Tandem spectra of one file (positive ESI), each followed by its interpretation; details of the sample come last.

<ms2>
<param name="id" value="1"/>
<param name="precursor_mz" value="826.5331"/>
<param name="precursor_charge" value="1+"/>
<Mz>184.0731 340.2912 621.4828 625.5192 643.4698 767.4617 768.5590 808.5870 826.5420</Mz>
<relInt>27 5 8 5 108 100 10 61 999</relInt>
<assignment>"" "" "" "" "" "C43H69NaO8P+ loss of C3H9N" "" "" "precursor"</assignment>
</ms2>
C46H78NNaO8P+; most likely C46H78NO8P as [M+Na]+. No structure assigned. Likely class: Glycerophospholipids. RT 5.6 min.

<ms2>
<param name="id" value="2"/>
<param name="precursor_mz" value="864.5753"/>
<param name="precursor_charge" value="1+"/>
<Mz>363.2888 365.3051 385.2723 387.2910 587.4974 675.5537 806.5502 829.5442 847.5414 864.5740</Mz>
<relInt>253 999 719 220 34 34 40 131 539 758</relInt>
<assignment>"C23H39O3+" "C23H41O3+" "" "C25H39O3+" "" "" "" "" "" "precursor"</assignment>
</ms2>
Ion formula probably C48H83NO10P+. RT 5.4 min.

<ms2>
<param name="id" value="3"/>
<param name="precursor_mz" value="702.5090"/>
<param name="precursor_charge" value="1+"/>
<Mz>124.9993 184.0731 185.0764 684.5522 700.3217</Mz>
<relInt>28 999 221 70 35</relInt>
<assignment>"" "C5H15NO4P+" "" "" ""</assignment>
</ms2>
phosphatidylcholine; PC 30:2; C38H72NO8P; [M+H]+. RT 5.2 min.

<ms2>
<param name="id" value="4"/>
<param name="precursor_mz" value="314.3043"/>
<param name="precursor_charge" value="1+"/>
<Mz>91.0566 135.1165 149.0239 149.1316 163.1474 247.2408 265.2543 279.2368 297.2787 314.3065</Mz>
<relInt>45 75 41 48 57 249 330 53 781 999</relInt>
<assignment>"" "C10H15+ loss of C9H25NO2" "" "" "C12H19+ loss of C7H21NO2" "C18H31+ loss of CH9NO2" "C18H33O+ loss of CH7NO" "" "C19H37O2+ loss of NH3" "precursor"</assignment>
</ms2>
Ion formula C19H40NO2+; adduct and structure open. RT 4.8 min.

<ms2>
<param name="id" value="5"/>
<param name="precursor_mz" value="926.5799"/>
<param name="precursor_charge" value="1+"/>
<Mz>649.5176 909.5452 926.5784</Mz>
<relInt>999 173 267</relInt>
<assignment>"" "C49H82O13P+ loss of NH3" "precursor"</assignment>
</ms2>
Lipid: PI 40:7 (C49H81O13P, [M+NH4]+). RT 5.4 min.

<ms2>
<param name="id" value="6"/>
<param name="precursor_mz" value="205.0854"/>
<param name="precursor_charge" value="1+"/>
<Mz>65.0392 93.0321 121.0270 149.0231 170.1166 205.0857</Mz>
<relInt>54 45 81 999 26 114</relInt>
<assignment>"C5H5+ loss of C7H8O3" "" "" "C8H5O3+ loss of C4H8" "" "precursor"</assignment>
</ms2>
Ion formula C12H13O3+; adduct and structure open. Likely class: Benzene and substituted derivatives. RT 4.4 min.

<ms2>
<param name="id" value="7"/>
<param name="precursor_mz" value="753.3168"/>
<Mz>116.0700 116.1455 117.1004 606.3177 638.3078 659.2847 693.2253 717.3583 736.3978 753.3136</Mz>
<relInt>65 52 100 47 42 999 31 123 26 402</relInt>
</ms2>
Not annotated. RT 2.6 min.

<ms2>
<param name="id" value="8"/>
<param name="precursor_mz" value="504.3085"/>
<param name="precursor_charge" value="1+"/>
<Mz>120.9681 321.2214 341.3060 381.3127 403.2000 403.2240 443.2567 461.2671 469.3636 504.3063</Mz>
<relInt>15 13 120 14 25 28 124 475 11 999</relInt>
<assignment>"C2H2O4P+" "" "C21H41O3+ loss of C2H7NNaO4P" "" "" "" "" "C21H43NaO7P+ loss of C2H5N" "" "precursor"</assignment>
</ms2>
[M+Na]+ of LPE 18:0, C23H48NO7P; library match, given at the level the spectrum supports. (lysophosphatidylethanolamine). RT 2.6 min.

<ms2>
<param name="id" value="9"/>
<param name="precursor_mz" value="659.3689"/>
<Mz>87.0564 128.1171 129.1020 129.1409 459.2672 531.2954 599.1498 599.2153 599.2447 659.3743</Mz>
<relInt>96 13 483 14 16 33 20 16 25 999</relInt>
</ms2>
Unassigned. RT 2.1 min.

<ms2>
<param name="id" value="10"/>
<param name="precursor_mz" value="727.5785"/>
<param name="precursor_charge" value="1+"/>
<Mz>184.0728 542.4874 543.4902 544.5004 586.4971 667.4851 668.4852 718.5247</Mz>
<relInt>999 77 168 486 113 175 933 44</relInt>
<assignment>"C5H15NO4P+" "" "" "" "C34H69NO4P+ loss of C7H11NO2" "" "" ""</assignment>
</ms2>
Fragments are those of a sphingomyelin. Mass fits SM 36:3;O2, C41H79N2O6P, as [M+H]+. Sum composition; the individual chains are not resolved. RT 5.7 min.

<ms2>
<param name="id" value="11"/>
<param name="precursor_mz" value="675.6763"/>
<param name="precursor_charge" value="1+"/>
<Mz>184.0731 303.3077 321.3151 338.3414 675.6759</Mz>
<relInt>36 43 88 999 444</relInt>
<assignment>"" "" "C22H41O+" "C22H44NO+" "precursor"</assignment>
</ms2>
Ion formula C44H87N2O2+; adduct and structure open. Likely class: Fatty Acyls. RT 4.5 min.

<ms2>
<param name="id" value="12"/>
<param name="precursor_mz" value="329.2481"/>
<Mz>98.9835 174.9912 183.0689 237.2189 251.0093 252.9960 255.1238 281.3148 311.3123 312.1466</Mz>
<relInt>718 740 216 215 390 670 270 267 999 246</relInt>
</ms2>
No annotation. RT 2.4 min.

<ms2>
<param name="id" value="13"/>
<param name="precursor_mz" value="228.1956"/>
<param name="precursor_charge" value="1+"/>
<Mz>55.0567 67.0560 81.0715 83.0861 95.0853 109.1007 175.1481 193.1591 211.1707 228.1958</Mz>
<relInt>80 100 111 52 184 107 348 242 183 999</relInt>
<assignment>"" "" "" "C6H11+ loss of C7H15NO2" "C7H11+ loss of C6H15NO2" "C8H13+ loss of C5H13NO2" "C13H19+ loss of 2 H2O + NH3" "C13H21O+ loss of H2O + NH3" "C13H23O2+ loss of NH3" "precursor"</assignment>
</ms2>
Ion formula C13H26NO2+; adduct and structure open. Likely class: Fatty Acyls. RT 3.3 min.

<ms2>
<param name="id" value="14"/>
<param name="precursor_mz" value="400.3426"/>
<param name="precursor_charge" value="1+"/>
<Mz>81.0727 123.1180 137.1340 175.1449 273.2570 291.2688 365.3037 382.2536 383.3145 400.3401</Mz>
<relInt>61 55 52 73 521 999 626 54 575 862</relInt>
<assignment>"" "" "" "" "C20H33+ loss of C3H13NO4" "C20H35O+ loss of C3H11NO3" "C23H41O3+ loss of H2O + NH3" "" "C23H43O4+ loss of NH3" "precursor"</assignment>
</ms2>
Ion formula C23H46NO4+; adduct and structure open. RT 3.2 min.

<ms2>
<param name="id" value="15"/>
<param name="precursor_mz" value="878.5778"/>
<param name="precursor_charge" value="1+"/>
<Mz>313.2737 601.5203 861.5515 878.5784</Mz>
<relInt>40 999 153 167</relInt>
<assignment>"" "C39H69O4+" "C45H82O13P+ loss of NH3" "precursor"</assignment>
</ms2>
C45H85NO13P+; most likely C45H81O13P as [M+NH4]+. No structure assigned. Likely class: Glycerophospholipids. RT 5.8 min.

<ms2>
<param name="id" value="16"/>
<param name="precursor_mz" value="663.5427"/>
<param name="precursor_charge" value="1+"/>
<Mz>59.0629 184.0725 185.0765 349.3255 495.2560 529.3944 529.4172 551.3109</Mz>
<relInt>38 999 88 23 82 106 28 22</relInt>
<assignment>"" "C5H15NO4P+" "" "" "" "" "" ""</assignment>
</ms2>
SM 31:0;O2, C36H75N2O6P, [M+H]+; sphingomyelin by its class-specific fragments. RT 5.0 min.

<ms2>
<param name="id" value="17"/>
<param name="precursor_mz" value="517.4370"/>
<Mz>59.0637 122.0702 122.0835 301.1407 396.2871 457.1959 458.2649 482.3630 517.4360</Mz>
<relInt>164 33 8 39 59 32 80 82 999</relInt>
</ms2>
No annotation. RT 2.2 min.

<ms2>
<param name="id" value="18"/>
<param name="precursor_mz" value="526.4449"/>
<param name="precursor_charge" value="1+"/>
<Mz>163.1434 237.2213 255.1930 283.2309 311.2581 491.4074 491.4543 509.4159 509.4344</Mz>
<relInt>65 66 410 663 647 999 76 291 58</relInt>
<assignment>"" "C16H29O+" "" "C20H29N+•" "C19H35O3+" "C31H55O4+ loss of H2O + NH3" "" "" ""</assignment>
</ms2>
Ion formula C31H60NO5+; adduct and structure open. Likely class: Glycerolipids. RT 5.7 min.

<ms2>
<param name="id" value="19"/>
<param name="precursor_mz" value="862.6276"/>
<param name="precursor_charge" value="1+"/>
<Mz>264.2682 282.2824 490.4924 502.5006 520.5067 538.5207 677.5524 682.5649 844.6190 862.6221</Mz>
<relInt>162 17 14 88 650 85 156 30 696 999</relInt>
<assignment>"C18H34N+" "" "" "C34H64NO+" "C34H66NO2+" "C34H68NO3+" "" "C40H76NO7+ loss of C6H12O6" "C46H86NO12+ loss of H2O" "precursor"</assignment>
</ms2>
[M+H]+ of C46H87NO13. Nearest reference: Hex2Cer 18:1;O2/16:0; the fit is partial. Compound class: dihexosylceramide. RT 5.9 min.

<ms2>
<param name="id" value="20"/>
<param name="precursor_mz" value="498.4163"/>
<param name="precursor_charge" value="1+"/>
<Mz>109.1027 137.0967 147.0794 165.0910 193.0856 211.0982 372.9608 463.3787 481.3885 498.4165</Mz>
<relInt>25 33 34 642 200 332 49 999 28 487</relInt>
<assignment>"" "" "" "C10H13O2+" "C11H13O3+" "" "" "C29H51O4+ loss of H2O + NH3" "" "precursor"</assignment>
</ms2>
Ion formula C29H56NO5+; adduct and structure open. RT 5.5 min.

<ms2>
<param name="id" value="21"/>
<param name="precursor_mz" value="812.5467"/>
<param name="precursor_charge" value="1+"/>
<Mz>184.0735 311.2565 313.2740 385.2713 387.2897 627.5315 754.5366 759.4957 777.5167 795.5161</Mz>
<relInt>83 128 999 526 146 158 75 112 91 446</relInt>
<assignment>"C5H15NO4P+" "C19H35O3+" "C19H37O3+" "C18H42O6P+" "C25H39O3+" "C41H71O4+ loss of C3H8NO6P" "C42H77NO8P+ loss of C2H2O2" "C44H72O8P+ loss of 2 H2O + NH3" "" "C44H76O10P+ loss of NH3"</assignment>
</ms2>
Ion formula C44H79NO10P+; adduct and structure open. Likely class: Glycerophospholipids. RT 5.1 min.

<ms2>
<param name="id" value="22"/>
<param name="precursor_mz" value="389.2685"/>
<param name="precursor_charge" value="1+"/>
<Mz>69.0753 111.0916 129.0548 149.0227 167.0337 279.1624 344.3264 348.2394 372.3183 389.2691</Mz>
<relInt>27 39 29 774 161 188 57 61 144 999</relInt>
<assignment>"" "" "" "C8H5O3+" "C8H7O4+" "" "" "" "" "precursor"</assignment>
</ms2>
C24H37O4+; most likely C24H36O4 as [M+H]+. No structure assigned. Likely class: Benzene and substituted derivatives. RT 2.2 min.
Candidates for C24H36O4 [M+H]+, with the chance of each: 4-O-(2-cyclohexylethyl) 1-O-octyl benzene-1,4-dicarboxylate, CCCCCCCCOC(=O)c1ccc(C(=O)OCCC2CCCCC2)cc1: 0.10; 2-hexadec-15-enoxycarbonylbenzoic acid, C=CCCCCCCCCCCCCCCOC(=O)c1ccccc1C(=O)O: 0.09; 2-O-(2-ethylcyclohexyl) 1-O-octyl benzene-1,2-dicarboxylate, CCCCCCCCOC(=O)c1ccccc1C(=O)OC1CCCCC1CC: 0.08; 2-O-(2-cyclohexylethyl) 1-O-octyl benzene-1,2-dicarboxylate, CCCCCCCCOC(=O)c1ccccc1C(=O)OCCC1CCCCC1: 0.03; none of these: 0.70

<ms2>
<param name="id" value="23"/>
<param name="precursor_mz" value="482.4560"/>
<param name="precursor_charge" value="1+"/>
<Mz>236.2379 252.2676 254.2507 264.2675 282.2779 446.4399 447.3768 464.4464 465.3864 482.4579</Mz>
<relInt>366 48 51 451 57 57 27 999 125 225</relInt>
<assignment>"C16H30N+" "C17H34N+" "" "C18H34N+" "C18H36NO+" "" "" "C30H58NO2+ loss of H2O" "" "precursor"</assignment>
</ms2>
Fragments are those of a ceramide. Mass fits Cer 30:1;O2, C30H59NO3, as [M+H]+. RT 5.5 min.

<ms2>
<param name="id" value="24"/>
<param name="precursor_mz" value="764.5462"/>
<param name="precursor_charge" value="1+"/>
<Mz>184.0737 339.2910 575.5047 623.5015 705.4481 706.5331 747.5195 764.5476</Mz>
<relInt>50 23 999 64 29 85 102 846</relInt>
<assignment>"" "" "C37H67O4+ loss of C3H12NO6P" "C34H72O7P+ loss of C6H7NO3" "" "" "C40H76O10P+ loss of NH3" "precursor"</assignment>
</ms2>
[M+NH4]+ of PG 34:2, C40H75O10P (rule-based lipid annotation). Sum composition; the individual chains are not resolved. RT 5.6 min.

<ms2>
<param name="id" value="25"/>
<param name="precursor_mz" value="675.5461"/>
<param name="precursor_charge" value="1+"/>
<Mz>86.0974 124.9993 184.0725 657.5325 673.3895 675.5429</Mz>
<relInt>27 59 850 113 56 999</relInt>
<assignment>"" "C2H6O4P+" "C5H15NO4P+" "C37H74N2O5P+ loss of H2O" "" "precursor"</assignment>
</ms2>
[M+H]+ of SM 32:1;O2, C37H75N2O6P (rule-based lipid annotation). RT 5.1 min.

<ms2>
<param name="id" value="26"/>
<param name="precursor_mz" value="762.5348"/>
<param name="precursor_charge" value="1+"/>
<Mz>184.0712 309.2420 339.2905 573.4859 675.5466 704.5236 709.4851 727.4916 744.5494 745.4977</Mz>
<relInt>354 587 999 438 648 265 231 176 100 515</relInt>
<assignment>"" "C19H33O3+" "C21H39O3+" "C37H65O4+ loss of C3H12NO6P" "" "C38H75NO8P+ loss of C2H2O2" "C40H70O8P+ loss of 2 H2O + NH3" "C40H72O9P+ loss of H2O + NH3" "" "C40H74O10P+ loss of NH3"</assignment>
</ms2>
Ion formula C40H77NO10P+; adduct and structure open. Likely class: Glycerophospholipids. RT 5.1 min.

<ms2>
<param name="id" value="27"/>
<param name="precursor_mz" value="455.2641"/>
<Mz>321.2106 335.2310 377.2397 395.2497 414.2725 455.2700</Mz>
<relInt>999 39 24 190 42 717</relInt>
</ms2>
No confident match or formula. RT 2.9 min.

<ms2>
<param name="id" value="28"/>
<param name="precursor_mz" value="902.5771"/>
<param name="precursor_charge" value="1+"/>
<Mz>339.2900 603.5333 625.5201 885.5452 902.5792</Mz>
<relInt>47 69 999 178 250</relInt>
<assignment>"C21H39O3+" "C39H71O4+" "" "C47H82O13P+ loss of NH3" "precursor"</assignment>
</ms2>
Level 3: PI 38:5 | C47H81O13P | [M+NH4]+. RT 5.5 min.

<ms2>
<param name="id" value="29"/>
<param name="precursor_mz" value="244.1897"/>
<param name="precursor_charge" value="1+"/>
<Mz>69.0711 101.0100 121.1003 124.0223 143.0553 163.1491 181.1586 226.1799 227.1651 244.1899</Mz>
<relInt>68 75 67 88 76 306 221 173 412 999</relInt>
<assignment>"" "" "C9H13+ loss of C4H13NO3" "" "" "C12H19+ loss of CH7NO3" "C12H21O+ loss of CH5NO2" "C13H24NO2+ loss of H2O" "C13H23O3+ loss of NH3" "precursor"</assignment>
</ms2>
Ion formula C13H26NO3+; adduct and structure open. RT 3.3 min.
Candidates for C13H25NO3 [M+H]+, with the chance of each: 13-amino-13-oxotridecanoic acid, NC(=O)CCCCCCCCCCCC(=O)O (in silico): 0.11; none of these: 0.89

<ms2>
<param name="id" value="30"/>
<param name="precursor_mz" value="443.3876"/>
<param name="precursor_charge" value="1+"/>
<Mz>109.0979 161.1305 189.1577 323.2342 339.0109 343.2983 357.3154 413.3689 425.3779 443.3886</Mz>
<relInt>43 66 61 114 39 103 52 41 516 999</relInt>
<assignment>"" "" "" "" "" "C24H39O+ loss of C6H12O" "C25H41O+ loss of C5H10O" "" "C30H49O+ loss of H2O" "precursor"</assignment>
</ms2>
Ion formula C30H51O2+; adduct and structure open. RT 4.0 min.
Candidates, with the chance of each: Panaxadiol, CC1(C)CCCC(C)(C2CCC3(C)C2C(O)CC2C4(C)CCC(O)C(C)(C)C4CCC23C)O1 as [M+H-H2O]+: 0.23; Myricadiol, CC1(C)CCC2(CO)CC=C3C(C)(CCC4C3(C)CCC3C(C)(C)C(O)CCC43C)C2C1 as [M+H]+: 0.04; none of these: 0.73

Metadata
Sample origin: Homo sapiens
Run details: genotype: PPP1R3B knockdown (shRNA); dose: 200 µM oleate for 24 h; medium: delipidated serum DMEM; strain: HuH-7_Lok; treatment: BSA-oleate; material: HuH-7_Lok liver cell line cells
Dataset: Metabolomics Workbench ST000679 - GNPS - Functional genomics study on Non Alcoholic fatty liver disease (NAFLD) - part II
